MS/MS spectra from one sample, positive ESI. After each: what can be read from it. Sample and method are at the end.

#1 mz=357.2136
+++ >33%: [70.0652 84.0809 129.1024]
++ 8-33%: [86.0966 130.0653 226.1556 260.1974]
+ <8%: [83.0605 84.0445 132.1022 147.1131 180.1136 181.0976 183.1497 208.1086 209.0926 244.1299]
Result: The ion is C16H29N4O5+. Possibly formed in the source. Confidence 0.99. Retention time: 2.2 min.
Peak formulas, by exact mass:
- m/z 70.0652 C4H8N+
- m/z 83.0605 C4H7N2+
- m/z 84.0445 C4H6NO+
- m/z 84.0809 C5H10N+
- m/z 86.0966 C5H12N+
- m/z 129.1024 C6H13N2O+
- m/z 130.0653 C9H8N+
- m/z 132.1022 C6H14NO2+
- m/z 147.1131 C6H15N2O2+
- m/z 180.1136 C9H14N3O+
- m/z 181.0976 C9H13N2O2+
- m/z 183.1497 C10H19N2O+
- m/z 208.1086 C10H14N3O2+
- m/z 209.0926 C10H13N2O3+
- m/z 226.1556 C11H20N3O2+
- m/z 244.1299 C10H18N3O4+
- m/z 260.1974 C12H26N3O3+ loss of C4H3NO2

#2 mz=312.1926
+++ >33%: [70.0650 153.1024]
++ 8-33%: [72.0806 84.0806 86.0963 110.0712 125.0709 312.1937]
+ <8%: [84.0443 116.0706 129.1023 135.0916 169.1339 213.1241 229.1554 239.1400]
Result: Ion C15H26N3O4+, likely [M+H]+ of C15H25N3O4; structure open. Likely class: Carboxylic acids and derivatives. Confidence 0.95. Retention time: 2.3 min.
Peak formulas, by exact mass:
- m/z 70.0650 C4H8N+
- m/z 72.0806 C4H10N+
- m/z 84.0443 C4H6NO+
- m/z 84.0806 C5H10N+
- m/z 86.0963 C5H12N+
- m/z 110.0712 C5H8N3+
- m/z 116.0706 C5H10NO2+
- m/z 125.0709 C6H9N2O+
- m/z 129.1023 C6H13N2O+
- m/z 135.0916 C8H11N2+
- m/z 153.1024 C8H13N2O+
- m/z 169.1339 C9H17N2O+
- m/z 213.1241 C10H17N2O3+ loss of C5H9NO
- m/z 229.1554 C11H21N2O3+ loss of C4H5NO
- m/z 239.1400 C12H19N2O3+ loss of C3H7NO
- m/z 312.1937 C15H26N3O4+ (precursor)

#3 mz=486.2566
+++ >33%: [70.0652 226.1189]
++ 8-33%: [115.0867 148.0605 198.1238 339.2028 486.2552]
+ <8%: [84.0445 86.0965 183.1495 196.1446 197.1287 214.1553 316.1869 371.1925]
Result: Ion C21H36N5O8+, likely [M+H]+ of C21H35N5O8; structure open. Likely class: Polypeptides. Confidence 1.00. Retention time: 2.7 min.
Peak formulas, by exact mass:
- m/z 70.0652 C4H8N+
- m/z 84.0445 C4H6NO+
- m/z 86.0965 C5H12N+
- m/z 115.0867 C5H11N2O+
- m/z 148.0605 C5H10NO4+
- m/z 183.1495 C10H19N2O+
- m/z 196.1446 C10H18N3O+
- m/z 197.1287 C10H17N2O2+
- m/z 198.1238 C9H16N3O2+
- m/z 214.1553 C10H20N3O2+
- m/z 226.1189 C10H16N3O3+
- m/z 316.1869 C14H26N3O5+
- m/z 371.1925 C16H27N4O6+
- m/z 486.2552 C21H36N5O8+ (precursor)
Chance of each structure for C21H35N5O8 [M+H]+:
- CC(C)CC(NC(=O)C(CCC(N)=O)NC(=O)C1CCCN1)C(=O)NC(CCC(=O)O)C(=O)O (in silico) (0.08)
- CCC(C)C(NC(=O)C(CCC(N)=O)NC(=O)C1CCCN1)C(=O)NC(CCC(=O)O)C(=O)O (in silico) (0.06)
- other (0.86)

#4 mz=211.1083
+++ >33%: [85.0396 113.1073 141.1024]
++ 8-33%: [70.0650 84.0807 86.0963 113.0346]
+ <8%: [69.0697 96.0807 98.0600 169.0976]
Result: The ion is C10H15N2O3+. Confidence 0.99. Retention time: 2.5 min.
Peak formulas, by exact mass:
- m/z 69.0697 C5H9+
- m/z 70.0650 C4H8N+
- m/z 84.0807 C5H10N+
- m/z 85.0396 C3H5N2O+
- m/z 86.0963 C5H12N+
- m/z 96.0807 C6H10N+
- m/z 98.0600 C5H8NO+
- m/z 113.0346 C4H5N2O2+ loss of C6H10O
- m/z 113.1073 C6H13N2+ loss of C4H2O3
- m/z 141.1024 C7H13N2O+ loss of C3H2O2
- m/z 169.0976 C8H13N2O2+ loss of C2H2O

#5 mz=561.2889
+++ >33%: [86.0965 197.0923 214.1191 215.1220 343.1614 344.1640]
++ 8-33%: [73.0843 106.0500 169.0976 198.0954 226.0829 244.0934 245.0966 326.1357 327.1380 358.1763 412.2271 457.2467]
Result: Ion C23H41N6O10+, likely [M+H]+ of C23H40N6O10; structure open. Likely class: Carboxylic acids and derivatives. Confidence 0.95. Retention time: 2.2 min.
Peak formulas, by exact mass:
- m/z 86.0965 C5H12N+
- m/z 106.0500 C3H8NO3+
- m/z 169.0976 C8H13N2O2+
- m/z 197.0923 C9H13N2O3+
- m/z 214.1191 C9H16N3O3+
- m/z 226.0829 C9H12N3O4+
- m/z 244.0934 C9H14N3O5+
- m/z 326.1357 C14H20N3O6+

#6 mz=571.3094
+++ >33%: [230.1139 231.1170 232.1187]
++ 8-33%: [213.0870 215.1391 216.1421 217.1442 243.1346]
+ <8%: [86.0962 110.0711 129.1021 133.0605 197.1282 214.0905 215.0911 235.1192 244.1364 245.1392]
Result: Ion C25H43N6O9+, likely [M+H]+ of C25H42N6O9; structure open. Confidence 0.94. Retention time: 2.8 min.
Peak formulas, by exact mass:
- m/z 86.0962 C5H12N+
- m/z 110.0711 C5H8N3+
- m/z 129.1021 C6H13N2O+
- m/z 133.0605 C4H9N2O3+
- m/z 197.1282 C10H17N2O2+
- m/z 213.0870 C9H13N2O4+
- m/z 215.0911 C10H15O5+
- m/z 215.1391 C10H19N2O3+
- m/z 230.1139 C9H16N3O4+
- m/z 231.1170 C18H15+
- m/z 235.1192 C11H15N4O2+
Chance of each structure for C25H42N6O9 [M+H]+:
- CCC(C)C(NC(=O)C(N)CCC(=O)O)C(=O)NC(C(=O)N1CCCC1C(=O)NC(CC(N)=O)C(=O)O)C(C)C (0.49)
- other (0.51)

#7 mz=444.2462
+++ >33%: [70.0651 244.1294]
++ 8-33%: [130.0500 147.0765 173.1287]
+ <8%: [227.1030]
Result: Ion C19H34N5O7+, likely [M+H]+ of C19H33N5O7; structure open. Confidence 0.96. Retention time: 2.4 min.
Peak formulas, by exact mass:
- m/z 70.0651 C4H8N+
- m/z 130.0500 C5H8NO3+
- m/z 147.0765 C5H11N2O3+
- m/z 173.1287 C8H17N2O2+
- m/z 227.1030 C10H15N2O4+
- m/z 244.1294 C10H18N3O4+

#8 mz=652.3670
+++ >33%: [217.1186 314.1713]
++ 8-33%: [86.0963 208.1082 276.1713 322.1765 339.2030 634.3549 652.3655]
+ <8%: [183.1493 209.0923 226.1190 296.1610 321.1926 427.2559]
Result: Ion C30H50N7O9+, likely [M+H]+ of C30H49N7O9; structure open. Likely class: Polypeptides. Confidence 0.98. Retention time: 2.8 min.
Peak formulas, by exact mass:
- m/z 86.0963 C5H12N+
- m/z 183.1493 C10H19N2O+
- m/z 208.1082 C10H14N3O2+
- m/z 209.0923 C10H13N2O3+
- m/z 217.1186 C9H17N2O4+
- m/z 226.1190 C10H16N3O3+
- m/z 276.1713 C15H22N3O2+
- m/z 321.1926 C16H25N4O3+
- m/z 427.2559 C20H35N4O6+
- m/z 634.3549 C30H48N7O8+ loss of H2O
- m/z 652.3655 C30H50N7O9+ (precursor)
Chance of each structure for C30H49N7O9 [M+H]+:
- CC(C)CC(NC(=O)C1CCCN1C(=O)C(N)CCC(N)=O)C(=O)N1CCCC1C(=O)N1CCCC1C(=O)NC(C(=O)O)C(C)O (in silico) (0.16)
- other (0.84)

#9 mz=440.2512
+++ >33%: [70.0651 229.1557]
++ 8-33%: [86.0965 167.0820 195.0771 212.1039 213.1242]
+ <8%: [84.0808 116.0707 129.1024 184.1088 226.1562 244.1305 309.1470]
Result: Ion C20H34N5O6+, likely [M+H]+ of C20H33N5O6; structure open. Confidence 0.98. Retention time: 2.7 min.
Peak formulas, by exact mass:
- m/z 70.0651 C4H8N+
- m/z 84.0808 C5H10N+
- m/z 86.0965 C5H12N+
- m/z 116.0707 C5H10NO2+
- m/z 129.1024 C6H13N2O+
- m/z 167.0820 C8H11N2O2+
- m/z 184.1088 C8H14N3O2+
- m/z 195.0771 C9H11N2O3+
- m/z 212.1039 C9H14N3O3+
- m/z 213.1242 C10H17N2O3+
- m/z 229.1557 C11H21N2O3+

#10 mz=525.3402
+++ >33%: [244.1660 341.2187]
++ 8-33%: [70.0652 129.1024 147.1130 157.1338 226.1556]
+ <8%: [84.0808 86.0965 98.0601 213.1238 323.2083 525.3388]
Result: Ion C25H45N6O6+, likely [M+H]+ of C25H44N6O6; structure open. Confidence 0.98. Retention time: 2.4 min.
Peak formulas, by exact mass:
- m/z 70.0652 C4H8N+
- m/z 84.0808 C5H10N+
- m/z 86.0965 C5H12N+
- m/z 98.0601 C5H8NO+
- m/z 129.1024 C6H13N2O+
- m/z 147.1130 C6H15N2O2+
- m/z 157.1338 C8H17N2O+
- m/z 213.1238 C10H17N2O3+
- m/z 226.1556 C11H20N3O2+
- m/z 244.1660 C11H22N3O3+
- m/z 323.2083 C16H27N4O3+
- m/z 341.2187 C16H29N4O4+
- m/z 525.3388 C25H45N6O6+ (precursor)
Chance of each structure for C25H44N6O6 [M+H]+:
- CCC(C)C(NC(=O)C(C)N)C(=O)N1CCCC1C(=O)N1CCCC1C(=O)NC(CCCCN)C(=O)O (in silico) (0.15)
- CC(C)CC(NC(=O)C(C)N)C(=O)N1CCCC1C(=O)N1CCCC1C(=O)NC(CCCCN)C(=O)O (in silico) (0.09)
- other (0.76)

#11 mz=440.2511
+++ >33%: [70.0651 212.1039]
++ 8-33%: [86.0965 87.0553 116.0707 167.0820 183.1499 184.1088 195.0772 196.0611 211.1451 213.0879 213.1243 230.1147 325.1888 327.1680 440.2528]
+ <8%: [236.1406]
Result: Ion C20H34N5O6+, likely [M+H]+ of C20H33N5O6; structure open. Confidence 0.99. Retention time: 2.5 min.
Peak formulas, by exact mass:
- m/z 70.0651 C4H8N+
- m/z 86.0965 C5H12N+
- m/z 87.0553 C3H7N2O+
- m/z 116.0707 C5H10NO2+
- m/z 167.0820 C8H11N2O2+
- m/z 183.1499 C10H19N2O+
- m/z 184.1088 C8H14N3O2+
- m/z 195.0772 C9H11N2O3+
- m/z 211.1451 C11H19N2O2+
- m/z 212.1039 C9H14N3O3+
- m/z 213.0879 C9H13N2O4+
- m/z 213.1243 C10H17N2O3+
- m/z 440.2528 C20H34N5O6+ (precursor)
Chance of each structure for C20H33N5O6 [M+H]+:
- CCC(C)C(N)C(=O)N1CCCC1C(=O)NC(CC(N)=O)C(=O)N1CCCC1C(=O)O (in silico) (0.13)
- other (0.87)

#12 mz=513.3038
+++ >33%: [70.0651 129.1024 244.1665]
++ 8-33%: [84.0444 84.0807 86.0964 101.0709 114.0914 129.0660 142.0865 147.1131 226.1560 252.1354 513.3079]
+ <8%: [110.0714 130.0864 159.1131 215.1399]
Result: Ion C23H41N6O7+, likely [M+H]+ of C23H40N6O7; structure open. Confidence 0.99. Retention time: 2.4 min.
Peak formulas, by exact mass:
- m/z 70.0651 C4H8N+
- m/z 84.0444 C4H6NO+
- m/z 84.0807 C5H10N+
- m/z 86.0964 C5H12N+
- m/z 101.0709 C4H9N2O+
- m/z 110.0714 C5H8N3+
- m/z 114.0914 C6H12NO+
- m/z 129.0660 C5H9N2O2+
- m/z 129.1024 C6H13N2O+
- m/z 130.0864 C6H12NO2+
- m/z 142.0865 C7H12NO2+
- m/z 147.1131 C6H15N2O2+
- m/z 159.1131 C7H15N2O2+
- m/z 215.1399 C10H19N2O3+
- m/z 226.1560 C11H20N3O2+
- m/z 244.1665 C11H22N3O3+
- m/z 252.1354 C12H18N3O3+
- m/z 513.3079 C23H41N6O7+ (precursor)

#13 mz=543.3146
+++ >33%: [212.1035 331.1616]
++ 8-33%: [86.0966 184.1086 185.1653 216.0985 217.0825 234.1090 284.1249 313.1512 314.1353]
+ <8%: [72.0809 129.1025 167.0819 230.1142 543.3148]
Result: Ion C24H43N6O8+, likely [M+H]+ of C24H42N6O8; structure open. Confidence 1.00. Retention time: 2.3 min.
Peak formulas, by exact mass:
- m/z 72.0809 C4H10N+
- m/z 86.0966 C5H12N+
- m/z 129.1025 C6H13N2O+
- m/z 167.0819 C8H11N2O2+
- m/z 184.1086 C8H14N3O2+
- m/z 185.1653 C10H21N2O+
- m/z 212.1035 C9H14N3O3+
- m/z 216.0985 C8H14N3O4+
- m/z 230.1142 C9H16N3O4+
- m/z 234.1090 C8H16N3O5+
- m/z 284.1249 C12H18N3O5+
- m/z 313.1512 C13H21N4O5+
- m/z 314.1353 C13H20N3O6+
- m/z 331.1616 C13H23N4O6+
- m/z 543.3148 C24H43N6O8+ (precursor)

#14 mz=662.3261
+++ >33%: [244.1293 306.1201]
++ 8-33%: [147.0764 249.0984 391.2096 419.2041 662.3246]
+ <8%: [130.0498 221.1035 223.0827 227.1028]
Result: Ion C29H44N9O9+, likely [M+H]+ of C29H43N9O9; structure open. Confidence 0.98. Retention time: 2.6 min.
Peak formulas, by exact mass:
- m/z 130.0498 C5H8NO3+
- m/z 147.0764 C5H11N2O3+
- m/z 221.1035 C10H13N4O2+
- m/z 223.0827 C9H11N4O3+
- m/z 227.1028 C10H15N2O4+
- m/z 244.1293 C10H18N3O4+
- m/z 249.0984 C11H13N4O3+
- m/z 662.3246 C29H44N9O9+ (precursor)
Chance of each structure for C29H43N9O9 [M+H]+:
- CC(C)CC(NC(=O)CNC(=O)C(Cc1cnc[nH]1)NC(=O)C1CCC(=O)N1)C(=O)N1CCCC1C(=O)NC(CCC(N)=O)C(=O)O (in silico) (0.12)
- CCC(C)C(NC(=O)CNC(=O)C(Cc1cnc[nH]1)NC(=O)C1CCC(=O)N1)C(=O)N1CCCC1C(=O)NC(CCC(N)=O)C(=O)O (in silico) (0.09)
- other (0.79)

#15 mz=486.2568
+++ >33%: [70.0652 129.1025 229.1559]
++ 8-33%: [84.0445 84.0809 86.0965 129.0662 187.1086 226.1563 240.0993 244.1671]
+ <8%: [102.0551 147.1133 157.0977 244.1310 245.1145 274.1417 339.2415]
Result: Ion C21H36N5O8+, likely [M+H]+ of C21H35N5O8; structure open. Confidence 0.94. Retention time: 2.5 min.
Peak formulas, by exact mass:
- m/z 70.0652 C4H8N+
- m/z 84.0445 C4H6NO+
- m/z 84.0809 C5H10N+
- m/z 86.0965 C5H12N+
- m/z 102.0551 C4H8NO2+
- m/z 129.0662 C5H9N2O2+
- m/z 129.1025 C6H13N2O+
- m/z 147.1133 C6H15N2O2+
- m/z 157.0977 C7H13N2O2+
- m/z 187.1086 C8H15N2O3+
- m/z 229.1559 C11H21N2O3+
- m/z 245.1145 C10H17N2O5+
Chance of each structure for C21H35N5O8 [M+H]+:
- CC(C)CC(NC(=O)C1CCCN1C(=O)C(CCC(N)=O)NC(=O)C(N)CCC(=O)O)C(=O)O (in silico) (0.06)
- CCC(C)C(NC(=O)C1CCCN1C(=O)C(CCC(N)=O)NC(=O)C(N)CCC(=O)O)C(=O)O (in silico) (0.05)
- other (0.89)

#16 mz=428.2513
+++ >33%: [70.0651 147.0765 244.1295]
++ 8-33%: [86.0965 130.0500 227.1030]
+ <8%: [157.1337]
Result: Ion C19H34N5O6+, likely [M+H]+ of C19H33N5O6; structure open. Confidence 1.00. Retention time: 2.7 min.
Peak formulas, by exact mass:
- m/z 70.0651 C4H8N+
- m/z 86.0965 C5H12N+
- m/z 130.0500 C5H8NO3+
- m/z 147.0765 C5H11N2O3+
- m/z 157.1337 C8H17N2O+
- m/z 227.1030 C10H15N2O4+
- m/z 244.1295 C10H18N3O4+
Chance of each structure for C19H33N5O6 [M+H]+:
- CCC(C)C(NC(=O)C(C)N)C(=O)N1CCCC1C(=O)NC(CCC(N)=O)C(=O)O (in silico) (0.10)
- CC(C)CC(NC(=O)C(C)N)C(=O)N1CCCC1C(=O)NC(CCC(N)=O)C(=O)O (in silico) (0.07)
- other (0.83)

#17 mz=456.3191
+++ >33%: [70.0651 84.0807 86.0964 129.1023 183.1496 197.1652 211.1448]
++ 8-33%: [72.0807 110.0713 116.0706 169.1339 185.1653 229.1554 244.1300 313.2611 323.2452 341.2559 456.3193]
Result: Ion C22H42N5O5+, likely [M+H]+ of C22H41N5O5; structure open. Confidence 0.96. Retention time: 2.5 min.
Peak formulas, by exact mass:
- m/z 70.0651 C4H8N+
- m/z 72.0807 C4H10N+
- m/z 84.0807 C5H10N+
- m/z 86.0964 C5H12N+
- m/z 110.0713 C5H8N3+
- m/z 116.0706 C5H10NO2+
- m/z 129.1023 C6H13N2O+
- m/z 169.1339 C9H17N2O+
- m/z 183.1496 C10H19N2O+
- m/z 185.1653 C10H21N2O+
- m/z 197.1652 C11H21N2O+
- m/z 211.1448 C11H19N2O2+
- m/z 229.1554 C11H21N2O3+
- m/z 244.1300 C10H18N3O4+
- m/z 313.2611 C16H33N4O2+
- m/z 323.2452 C17H31N4O2+
- m/z 341.2559 C17H33N4O3+
- m/z 456.3193 C22H42N5O5+ (precursor)
Chance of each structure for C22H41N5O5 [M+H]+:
- CC(C)CC(NC(=O)C(NC(=O)C(N)CCCCN)C(C)C)C(=O)N1CCCC1C(=O)O (in silico) (0.07)
- CCC(C)C(NC(=O)C(NC(=O)C(N)CCCCN)C(C)C)C(=O)N1CCCC1C(=O)O (in silico) (0.06)
- other (0.87)

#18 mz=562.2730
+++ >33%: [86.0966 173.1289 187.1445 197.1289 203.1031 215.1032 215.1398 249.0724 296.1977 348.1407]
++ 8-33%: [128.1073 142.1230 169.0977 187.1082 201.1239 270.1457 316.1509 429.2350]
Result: Ion C23H40N5O11+, likely [M+H]+ of C23H39N5O11; structure open. Confidence 0.97. Retention time: 2.5 min.
Peak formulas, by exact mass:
- m/z 86.0966 C5H12N+
- m/z 128.1073 C7H14NO+
- m/z 142.1230 C8H16NO+
- m/z 169.0977 C8H13N2O2+
- m/z 173.1289 C8H17N2O2+
- m/z 187.1082 C8H15N2O3+
- m/z 187.1445 C9H19N2O2+
- m/z 197.1289 C10H17N2O2+
- m/z 201.1239 C9H17N2O3+
- m/z 203.1031 C8H15N2O4+
- m/z 215.1032 C9H15N2O4+
- m/z 215.1398 C10H19N2O3+
- m/z 249.0724 C8H13N2O7+
- m/z 270.1457 C12H20N3O4+
- m/z 296.1977 C15H26N3O3+
- m/z 316.1509 C13H22N3O6+
- m/z 348.1407 C13H22N3O8+

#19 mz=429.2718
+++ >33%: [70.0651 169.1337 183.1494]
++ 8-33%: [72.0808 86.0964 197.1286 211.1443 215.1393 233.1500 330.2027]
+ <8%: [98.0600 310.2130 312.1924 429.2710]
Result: Ion C20H37N4O6+, likely [M+H]+ of C20H36N4O6; structure open. Likely class: Polypeptides. Confidence 0.97. Retention time: 2.8 min.
Peak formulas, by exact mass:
- m/z 70.0651 C4H8N+
- m/z 72.0808 C4H10N+
- m/z 86.0964 C5H12N+
- m/z 98.0600 C5H8NO+
- m/z 169.1337 C9H17N2O+
- m/z 183.1494 C10H19N2O+
- m/z 197.1286 C10H17N2O2+
- m/z 211.1443 C11H19N2O2+
- m/z 215.1393 C10H19N2O3+
- m/z 233.1500 C10H21N2O4+
- m/z 310.2130 C16H28N3O3+
- m/z 312.1924 C15H26N3O4+
- m/z 330.2027 C15H28N3O5+ loss of C5H9NO
- m/z 429.2710 C20H37N4O6+ (precursor)
Chance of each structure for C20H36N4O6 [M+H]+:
- CCC(C)C(NC(=O)C1CCCN1C(=O)C(N)C(C)C)C(=O)NC(C(=O)O)C(C)O (in silico) (0.08)
- CC(C)CC(NC(=O)C1CCCN1C(=O)C(N)C(C)C)C(=O)NC(C(=O)O)C(C)O (in silico) (0.04)
- other (0.88)

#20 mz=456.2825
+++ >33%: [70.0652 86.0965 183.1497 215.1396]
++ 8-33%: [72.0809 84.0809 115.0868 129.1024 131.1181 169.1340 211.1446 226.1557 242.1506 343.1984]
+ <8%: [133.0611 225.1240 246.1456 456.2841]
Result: Ion C21H38N5O6+, likely [M+H]+ of C21H37N5O6; structure open. Likely class: Polypeptides. Confidence 0.95. Retention time: 2.7 min.
Peak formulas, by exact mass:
- m/z 70.0652 C4H8N+
- m/z 72.0809 C4H10N+
- m/z 84.0809 C5H10N+
- m/z 86.0965 C5H12N+
- m/z 115.0868 C5H11N2O+
- m/z 129.1024 C6H13N2O+
- m/z 131.1181 C6H15N2O+
- m/z 133.0611 C4H9N2O3+
- m/z 169.1340 C9H17N2O+
- m/z 183.1497 C10H19N2O+
- m/z 211.1446 C11H19N2O2+
- m/z 215.1396 C10H19N2O3+
- m/z 225.1240 C11H17N2O3+
- m/z 226.1557 C11H20N3O2+
- m/z 242.1506 C11H20N3O3+
- m/z 246.1456 C10H20N3O4+
- m/z 343.1984 C15H27N4O5+
- m/z 456.2841 C21H38N5O6+ (precursor)
Chance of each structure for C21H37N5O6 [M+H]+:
- CCC(C)C(N)C(=O)NC(CCC(N)=O)C(=O)N1CCCC1C(=O)NC(C(=O)O)C(C)C (in silico) (0.18)
- other (0.82)

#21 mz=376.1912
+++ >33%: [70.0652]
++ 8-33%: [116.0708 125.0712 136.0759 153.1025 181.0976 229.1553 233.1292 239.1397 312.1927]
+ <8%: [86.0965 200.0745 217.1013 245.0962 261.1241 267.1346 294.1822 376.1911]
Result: Ion C16H30N3O5S+, likely [M+H]+ of C16H29N3O5S; structure open. Confidence 0.94. Retention time: 2.3 min.
Peak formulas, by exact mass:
- m/z 70.0652 C4H8N+
- m/z 86.0965 C5H12N+
- m/z 116.0708 C5H10NO2+
- m/z 125.0712 C6H9N2O+
- m/z 136.0759 C8H10NO+
- m/z 153.1025 C8H13N2O+
- m/z 181.0976 C9H13N2O2+
- m/z 200.0745 C9H14NO2S+
- m/z 217.1013 C9H17N2O2S+
- m/z 229.1553 C11H21N2O3+
- m/z 233.1292 C13H17N2O2+
- m/z 239.1397 C12H19N2O3+
- m/z 245.0962 C10H17N2O3S+
- m/z 261.1241 C14H17N2O3+
- m/z 267.1346 C13H19N2O4+
- m/z 294.1822 C15H24N3O3+ loss of CH6O2S
- m/z 312.1927 C15H26N3O4+ loss of CH4OS
- m/z 376.1911 C16H30N3O5S+ (precursor)
Chance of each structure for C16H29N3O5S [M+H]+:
- CCC(C)C(NC(=O)C1CCCN1C(=O)C(N)CCS(C)=O)C(=O)O (in silico) (0.12)
- CC(C)CC(NC(=O)C1CCCN1C(=O)C(N)CCS(C)=O)C(=O)O (in silico) (0.06)
- other (0.82)

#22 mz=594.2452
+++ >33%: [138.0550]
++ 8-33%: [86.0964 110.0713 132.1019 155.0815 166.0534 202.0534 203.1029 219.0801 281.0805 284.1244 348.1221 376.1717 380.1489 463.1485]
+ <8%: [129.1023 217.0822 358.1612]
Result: Ion C23H40N5O11S+, likely [M+H]+ of C23H39N5O11S; structure open. Confidence 0.91. Retention time: 2.4 min.
Peak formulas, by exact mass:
- m/z 86.0964 C5H12N+
- m/z 110.0713 C5H8N3+
- m/z 129.1023 C6H13N2O+
- m/z 132.1019 C6H14NO2+
- m/z 138.0550 C7H8NO2+
- m/z 155.0815 C7H11N2O2+
- m/z 166.0534 C5H12NO3S+
- m/z 202.0534 C8H12NO3S+
- m/z 203.1029 C8H15N2O4+
- m/z 217.0822 C8H13N2O5+
- m/z 284.1244 C12H18N3O5+
- m/z 348.1221 C13H22N3O6S+
- m/z 358.1612 C15H24N3O7+
- m/z 376.1717 C15H26N3O8+
- m/z 463.1485 C17H27N4O9S+

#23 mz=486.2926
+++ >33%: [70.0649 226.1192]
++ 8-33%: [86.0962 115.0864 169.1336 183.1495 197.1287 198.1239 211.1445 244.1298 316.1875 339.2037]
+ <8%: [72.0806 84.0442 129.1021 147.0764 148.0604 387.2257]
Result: Ion C22H40N5O7+, likely [M+H]+ of C22H39N5O7; structure open. Confidence 0.92. Retention time: 2.7 min.
Peak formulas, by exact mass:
- m/z 70.0649 C4H8N+
- m/z 72.0806 C4H10N+
- m/z 84.0442 C4H6NO+
- m/z 86.0962 C5H12N+
- m/z 115.0864 C5H11N2O+
- m/z 129.1021 C6H13N2O+
- m/z 147.0764 C5H11N2O3+
- m/z 148.0604 C5H10NO4+
- m/z 169.1336 C9H17N2O+
- m/z 183.1495 C10H19N2O+
- m/z 197.1287 C10H17N2O2+
- m/z 198.1239 C9H16N3O2+
- m/z 211.1445 C11H19N2O2+
- m/z 226.1192 C10H16N3O3+
- m/z 244.1298 C10H18N3O4+
- m/z 316.1875 C14H26N3O5+
- m/z 339.2037 C16H27N4O4+
Chance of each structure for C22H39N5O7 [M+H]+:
- CC(C)CC(NC(=O)C1CCCN1C(=O)C(N)C(C)C)C(=O)NCC(=O)NC(C(=O)O)C(C)O (in silico) (0.12)
- other (0.88)

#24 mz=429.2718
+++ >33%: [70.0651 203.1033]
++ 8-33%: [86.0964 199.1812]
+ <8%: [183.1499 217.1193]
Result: Ion C20H37N4O6+, likely [M+H]+ of C20H36N4O6; structure open. Confidence 0.97. Retention time: 2.6 min.
Peak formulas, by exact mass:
- m/z 70.0651 C4H8N+
- m/z 86.0964 C5H12N+
- m/z 183.1499 C10H19N2O+
- m/z 199.1812 C11H23N2O+
- m/z 203.1033 C8H15N2O4+
- m/z 217.1193 C9H17N2O4+
Chance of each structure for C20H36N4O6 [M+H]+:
- CC(C)CC(N)C(=O)NC(CC(C)C)C(=O)N1CCCC1C(=O)NC(CO)C(=O)O (in silico) (0.05)
- CCC(C)C(NC(=O)C(N)CC(C)C)C(=O)N1CCCC1C(=O)NC(CO)C(=O)O (in silico) (0.05)
- CCC(C)C(N)C(=O)NC(C(=O)N1CCCC1C(=O)NC(CO)C(=O)O)C(C)CC (in silico) (0.03)
- other (0.87)

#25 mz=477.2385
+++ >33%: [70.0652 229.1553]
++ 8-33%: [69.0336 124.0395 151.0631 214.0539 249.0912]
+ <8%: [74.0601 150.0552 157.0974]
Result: The ion is C20H37N4O7S+. Confidence 0.97. Retention time: 2.6 min.
Peak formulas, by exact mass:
- m/z 69.0336 C4H5O+
- m/z 70.0652 C4H8N+
- m/z 74.0601 C3H8NO+
- m/z 124.0395 C6H6NO2+
- m/z 150.0552 C8H8NO2+
- m/z 151.0631 C8H9NO2+•
- m/z 157.0974 C7H13N2O2+
- m/z 214.0539 C9H12NO3S+
- m/z 229.1553 C11H21N2O3+

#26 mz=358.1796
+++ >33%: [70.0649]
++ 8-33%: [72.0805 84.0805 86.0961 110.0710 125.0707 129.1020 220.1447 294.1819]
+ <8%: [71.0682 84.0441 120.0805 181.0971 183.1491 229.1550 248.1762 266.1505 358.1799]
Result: The ion is C16H28N3O4S+. This ion alone may not settle the call. Confidence 0.94. Retention time: 2.3 min.
Peak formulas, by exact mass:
- m/z 70.0649 C4H8N+
- m/z 72.0805 C4H10N+
- m/z 84.0441 C4H6NO+
- m/z 84.0805 C5H10N+
- m/z 86.0961 C5H12N+
- m/z 110.0710 C5H8N3+
- m/z 120.0805 C8H10N+
- m/z 125.0707 C6H9N2O+
- m/z 129.1020 C6H13N2O+
- m/z 181.0971 C9H13N2O2+
- m/z 183.1491 C10H19N2O+
- m/z 220.1447 C12H18N3O+
- m/z 229.1550 C11H21N2O3+
- m/z 248.1762 C14H22N3O+
- m/z 266.1505 C13H20N3O3+ loss of C3H8OS
- m/z 294.1819 C15H24N3O3+ loss of CH4OS
- m/z 358.1799 C16H28N3O4S+ (precursor)

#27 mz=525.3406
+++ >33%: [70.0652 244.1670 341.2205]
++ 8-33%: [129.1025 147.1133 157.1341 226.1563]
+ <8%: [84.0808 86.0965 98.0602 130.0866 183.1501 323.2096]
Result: Ion C25H45N6O6+, likely [M+H]+ of C25H44N6O6; structure open. Confidence 0.98. Retention time: 2.5 min.
Peak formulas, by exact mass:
- m/z 70.0652 C4H8N+
- m/z 84.0808 C5H10N+
- m/z 86.0965 C5H12N+
- m/z 98.0602 C5H8NO+
- m/z 129.1025 C6H13N2O+
- m/z 130.0866 C6H12NO2+
- m/z 147.1133 C6H15N2O2+
- m/z 157.1341 C8H17N2O+
- m/z 183.1501 C10H19N2O+
- m/z 341.2205 C18H31NO5+•
Chance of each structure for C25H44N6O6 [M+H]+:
- CCC(C)C(NC(=O)C(C)N)C(=O)N1CCCC1C(=O)N1CCCC1C(=O)NC(CCCCN)C(=O)O (in silico) (0.15)
- CC(C)CC(NC(=O)C(C)N)C(=O)N1CCCC1C(=O)N1CCCC1C(=O)NC(CCCCN)C(=O)O (in silico) (0.09)
- other (0.76)

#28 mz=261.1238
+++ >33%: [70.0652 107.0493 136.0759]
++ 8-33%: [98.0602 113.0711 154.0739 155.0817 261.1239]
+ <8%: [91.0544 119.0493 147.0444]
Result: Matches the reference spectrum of cyclo(tyrosyl-prolyl). Formula C14H16N2O3, ion [M+H]+, structure O=C1C(Cc2ccc(O)cc2)N=C(O)C2CCCN12. Retention time: 2.8 min.
Peak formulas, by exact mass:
- m/z 70.0652 C4H8N+ pyrrolinium (proline/pyrrolidine immonium)
- m/z 98.0602 C5H8NO+
- m/z 107.0493 C7H7O+ hydroxybenzyl
- m/z 113.0711 C5H9N2O+
- m/z 119.0493 C8H7O+
- m/z 136.0759 C8H10NO+ tyrosine immonium
- m/z 147.0444 C9H7O2+
- m/z 155.0817 C7H11N2O2+ (piece *C1N=C(O)C2CCCN2C1=O)
- m/z 261.1239 C14H17N2O3+ (precursor)

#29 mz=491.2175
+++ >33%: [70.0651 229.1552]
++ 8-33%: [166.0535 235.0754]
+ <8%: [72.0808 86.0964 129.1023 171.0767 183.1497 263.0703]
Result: The ion is C20H35N4O8S+. Confidence 1.00. Retention time: 2.7 min.
Peak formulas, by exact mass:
- m/z 70.0651 C4H8N+
- m/z 72.0808 C4H10N+
- m/z 86.0964 C5H12N+
- m/z 129.1023 C6H13N2O+
- m/z 166.0535 C5H12NO3S+
- m/z 171.0767 C7H11N2O3+
- m/z 183.1497 C10H19N2O+
- m/z 229.1552 C11H21N2O3+

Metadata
Source: Escherichia coli
MS platform: Orbitrap ID-X
Preparation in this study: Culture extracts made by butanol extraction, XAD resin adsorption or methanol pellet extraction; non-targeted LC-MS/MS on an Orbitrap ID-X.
Medium: LB
Method: Orbitrap ID-X LC-MS/MS
Extract: XAD resin
Data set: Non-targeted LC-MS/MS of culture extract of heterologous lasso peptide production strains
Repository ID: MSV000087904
